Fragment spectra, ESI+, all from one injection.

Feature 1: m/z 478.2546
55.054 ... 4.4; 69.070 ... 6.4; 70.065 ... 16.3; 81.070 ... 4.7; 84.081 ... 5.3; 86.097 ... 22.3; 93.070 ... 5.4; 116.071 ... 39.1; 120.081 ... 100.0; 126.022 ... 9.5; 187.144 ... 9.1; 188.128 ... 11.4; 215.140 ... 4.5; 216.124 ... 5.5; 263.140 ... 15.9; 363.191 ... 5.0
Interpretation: Ion C24H36N3O7+, likely [M+H]+ of C24H35N3O7; structure open. Class: Carboxylic acids and derivatives. RT 5.0 min.
Peak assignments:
- 55.054: C4H7+
- 69.070: C5H9+
- 70.065: C4H8N+
- 81.070: C6H9+
- 84.081: C5H10N+
- 86.097: C5H12N+
- 93.070: C7H9+
- 116.071: C5H10NO2+
- 120.081: C8H10N+
- 187.144: C9H19N2O2+
- 188.128: C9H18NO3+
- 215.140: C10H19N2O3+
- 216.124: C10H18NO4+
- 263.140: C14H19N2O3+
- 363.191: C19H27N2O5+

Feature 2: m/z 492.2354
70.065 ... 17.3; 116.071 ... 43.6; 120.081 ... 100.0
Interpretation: Ion formula C24H34N3O8+; adduct and structure open. Class: Carboxylic acids and derivatives. RT 5.0 min.
Peak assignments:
- 70.065: C4H8N+
- 116.071: C5H10NO2+
- 120.081: C8H10N+

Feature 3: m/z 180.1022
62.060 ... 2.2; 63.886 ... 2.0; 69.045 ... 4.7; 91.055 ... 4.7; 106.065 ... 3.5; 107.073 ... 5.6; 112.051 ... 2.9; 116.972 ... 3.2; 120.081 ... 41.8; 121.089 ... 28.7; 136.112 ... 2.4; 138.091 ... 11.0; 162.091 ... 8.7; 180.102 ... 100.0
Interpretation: Ion formula C10H14NO2+; adduct and structure open. Class: Pyridines and derivatives. May be an in-source fragment. RT 5.1 min.
Peak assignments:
- 62.060: C2H8NO+
- 91.055: C7H7+ loss of C3H7NO2
- 106.065: C7H8N+ loss of C3H6O2
- 107.073: C7H9N+•
- 120.081: C8H10N+ loss of C2H4O2
- 121.089: C8H11N+•
- 136.112: C9H14N+ loss of CO2
- 138.091: C8H12NO+ loss of C2H2O
- 162.091: C10H12NO+ loss of H2O
- 180.102: C10H14NO2+ precursor

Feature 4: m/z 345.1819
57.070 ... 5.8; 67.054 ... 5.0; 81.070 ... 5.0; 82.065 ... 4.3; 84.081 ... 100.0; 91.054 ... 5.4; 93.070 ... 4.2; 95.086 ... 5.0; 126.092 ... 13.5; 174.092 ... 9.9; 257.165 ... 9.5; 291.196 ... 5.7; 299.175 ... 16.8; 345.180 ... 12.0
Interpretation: Tentative composition C19H25N2O4+. RT 5.1 min.
Peak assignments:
- 57.070: C4H9+
- 67.054: C5H7+
- 81.070: C6H9+
- 82.065: C5H8N+
- 84.081: C5H10N+
- 91.054: C7H7+
- 93.070: C7H9+
- 95.086: C7H11+
- 126.092: C7H12NO+
- 174.092: C11H12NO+
- 257.165: C16H21N2O+ loss of C3H4O3
- 299.175: C18H23N2O2+ loss of CH2O2
- 345.180: C19H25N2O4+ precursor

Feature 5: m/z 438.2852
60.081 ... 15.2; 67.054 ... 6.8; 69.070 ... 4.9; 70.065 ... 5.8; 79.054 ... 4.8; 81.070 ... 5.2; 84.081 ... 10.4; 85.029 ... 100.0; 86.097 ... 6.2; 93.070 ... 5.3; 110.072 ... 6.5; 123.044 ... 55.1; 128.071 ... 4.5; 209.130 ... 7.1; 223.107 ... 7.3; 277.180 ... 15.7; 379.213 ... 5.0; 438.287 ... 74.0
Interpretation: Level 3: CAR 17:4;O2 | C24H39NO6 | [M+H]+. RT 5.1 min.
Peak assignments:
- 60.081: C3H10N+
- 67.054: C5H7+
- 69.070: C5H9+
- 70.065: C4H8N+
- 79.054: C6H7+
- 81.070: C6H9+
- 84.081: C5H10N+
- 85.029: C4H5O2+
- 86.097: C5H12N+
- 93.070: C7H9+
- 123.044: C7H7O2+
- 128.071: C6H10NO2+
- 277.180: C17H25O3+
- 379.213: C21H31O6+ loss of C3H9N
- 438.287: C24H40NO6+ precursor

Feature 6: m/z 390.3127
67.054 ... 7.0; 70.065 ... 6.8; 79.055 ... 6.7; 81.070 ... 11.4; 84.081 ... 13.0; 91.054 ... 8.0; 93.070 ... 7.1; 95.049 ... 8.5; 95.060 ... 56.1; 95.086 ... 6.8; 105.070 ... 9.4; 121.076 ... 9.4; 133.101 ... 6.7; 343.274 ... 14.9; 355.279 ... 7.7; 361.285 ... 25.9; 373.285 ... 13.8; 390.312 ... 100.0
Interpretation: Ion formula C23H40N3O2+; adduct and structure open. RT 5.1 min.
Peak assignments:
- 67.054: C5H7+
- 70.065: C4H8N+
- 79.055: C6H7+
- 81.070: C6H9+
- 84.081: C5H10N+
- 91.054: C7H7+
- 93.070: C7H9+
- 95.049: C6H7O+
- 95.060: C5H7N2+
- 95.086: C7H11+
- 105.070: C8H9+
- 121.076: C7H9N2+
- 133.101: C10H13+
- 343.274: C22H35N2O+ loss of CH5NO
- 361.285: C22H37N2O2+ loss of CH3N
- 373.285: C23H37N2O2+ loss of NH3
- 390.312: C23H40N3O2+ precursor

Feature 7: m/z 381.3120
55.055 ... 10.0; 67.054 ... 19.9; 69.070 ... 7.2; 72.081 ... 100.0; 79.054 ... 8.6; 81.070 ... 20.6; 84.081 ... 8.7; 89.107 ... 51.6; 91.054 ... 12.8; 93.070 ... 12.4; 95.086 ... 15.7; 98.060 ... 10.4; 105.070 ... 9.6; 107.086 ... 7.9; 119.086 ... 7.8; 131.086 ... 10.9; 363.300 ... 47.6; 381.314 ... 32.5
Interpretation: Ion C22H41N2O3+, likely [M+H]+ of C22H40N2O3; structure open. RT 5.2 min.
Ranked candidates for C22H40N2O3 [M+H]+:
- CCCCCC(O)C=CC1CCC(=O)C1CCCCC(=O)NCCCCN (in silico): 0.11
- none of these: 0.89
Peak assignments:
- 55.055: C4H7+
- 67.054: C5H7+
- 69.070: C5H9+
- 72.081: C4H10N+
- 79.054: C6H7+
- 81.070: C6H9+
- 84.081: C5H10N+
- 89.107: C4H13N2+
- 91.054: C7H7+
- 93.070: C7H9+
- 95.086: C7H11+
- 98.060: C5H8NO+
- 105.070: C8H9+
- 107.086: C8H11+
- 119.086: C9H11+
- 131.086: C10H11+
- 363.300: C22H39N2O2+ loss of H2O
- 381.314: C22H41N2O3+ precursor

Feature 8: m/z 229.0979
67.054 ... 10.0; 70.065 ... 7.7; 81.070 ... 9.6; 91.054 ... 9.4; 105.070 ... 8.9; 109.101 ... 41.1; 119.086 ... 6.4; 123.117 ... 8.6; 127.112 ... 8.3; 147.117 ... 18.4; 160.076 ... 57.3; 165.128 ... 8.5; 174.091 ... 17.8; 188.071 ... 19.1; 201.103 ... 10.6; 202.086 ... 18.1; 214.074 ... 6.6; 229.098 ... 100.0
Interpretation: Ion formula C13H13N2O2+; adduct and structure open. RT 5.2 min.
Peak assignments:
- 67.054: C5H7+
- 70.065: C4H8N+
- 81.070: C6H9+
- 91.054: C7H7+
- 105.070: C8H9+
- 119.086: C9H11+
- 160.076: C10H10NO+ loss of C3H3NO
- 174.091: C11H12NO+ loss of C2HNO
- 188.071: C11H10NO2+ loss of C2H3N
- 201.103: C12H13N2O+ loss of CO
- 202.086: C12H12NO2+ loss of HCN
- 214.074: C12H10N2O2+•
- 229.098: C13H13N2O2+ precursor

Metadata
Source: Mus musculus
Acquired on: Q Exactive
Strain: C57BL/6J
Material: feces
Method: Q Exactive
Dataset: Hyperglycemic Gut Antibiotic Resilience
Keywords: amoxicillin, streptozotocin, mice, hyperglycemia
